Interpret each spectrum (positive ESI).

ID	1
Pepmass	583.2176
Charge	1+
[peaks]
    161.0601=999 (C10H9O2+)
    131.0496=519 (C9H7O+)
    133.0653=366 (C9H9O+)
    105.0705=327 (C8H9+)
    243.1021=187 (C15H15O3+)
    103.0549=171 (C8H7+)
    163.0756=147 (C10H11O2+)
    339.1242=137 (C20H19O5+)
    162.0633=123
    209.0809=101 (C11H13O4+)
    179.0701=76 (C10H11O3+)
    151.0393=70 (C8H7O3+)
    337.1068=66
    123.0443=65 (C7H7O2+)
    187.0756=64 (C12H11O2+)
    85.0289=64 (C4H5O2+)
    91.0548=62 (C7H7+)
    137.0598=59 (C8H9O2+)
Composition C31H35O11+; not identified further. Eluted at 695 s.

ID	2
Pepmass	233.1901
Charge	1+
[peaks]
    147.1171=999 (C11H15+)
    105.0704=386 (C8H9+)
    233.1904=318 (precursor)
    119.0860=249 (C9H11+)
    148.1204=172
    93.0705=144 (C7H9+)
    173.1329=135 (C13H17+)
    215.1799=130 (C16H23+)
    107.0860=113 (C8H11+)
    135.1171=110 (C10H15+)
    145.1015=97 (C11H13+)
    71.0498=91 (C4H7O+)
    95.0861=90 (C7H11+)
    159.1174=89 (C12H15+)
    109.1016=77 (C8H13+)
    131.0860=77 (C10H11+)
    81.0706=69 (C6H9+)
    133.1019=65 (C10H13+)
Composition C16H25O+; not identified further. Eluted at 696 s.

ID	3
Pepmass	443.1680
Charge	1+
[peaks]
    246.0506=999 (C11H11NaO5+•)
    107.0496=984 (C7H7O+)
    383.1495=896 (C22H23O6+)
    399.1984=500
    73.0290=462 (C3H5O2+)
    137.0605=201 (C8H9O2+)
    97.0288=190 (C5H5O2+)
    247.0544=182
    244.1556=176
    127.0394=166 (C6H7O3+)
    101.0237=118 (C4H5O3+)
    357.1914=117
    161.0603=106 (C10H9O2+)
    257.7759=103
    195.1363=103 (C10H20NaO2+)
    321.9845=102
    103.0395=100 (C4H7O3+)
    259.0765=99
Composition C22H28NaO8+; not identified further. Eluted at 697 s.

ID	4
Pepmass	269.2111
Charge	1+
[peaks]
    107.0497=999 (C7H7O+)
    108.0529=161
    147.1171=148 (C11H15+)
    105.0704=64 (C8H9+)
    126.0555=59
    93.0705=51 (C7H9+)
    81.0707=46 (C6H9+)
    95.0860=42 (C7H11+)
    79.0549=41 (C6H7+)
    119.0859=38
    226.0630=36
    95.0498=36
    107.0860=33
    252.1582=33
    109.1018=32
    135.1174=30
    69.0705=28
    251.1207=27
Composition C16H29O3+; not identified further. Eluted at 697 s.

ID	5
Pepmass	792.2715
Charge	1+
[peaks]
    121.0288=999 (C7H5O2+)
    283.0818=249 (C13H15O7+)
    107.0497=158 (C7H7O+)
    139.0395=135 (C7H7O3+)
    265.0713=77 (C13H13O6+)
    445.1357=77 (C19H25O12+)
    122.0322=59
    137.0596=41 (C8H9O2+)
    284.0851=37
    85.0288=37
    97.0288=36
    127.0394=33
C37H46NO18+; most likely C37H42O18 as [M+NH4]+. No structure assigned. Eluted at 699 s.

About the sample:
Species: Cyrtopodium glutiniferum
MS platform: Q Exactive Plus
Preparation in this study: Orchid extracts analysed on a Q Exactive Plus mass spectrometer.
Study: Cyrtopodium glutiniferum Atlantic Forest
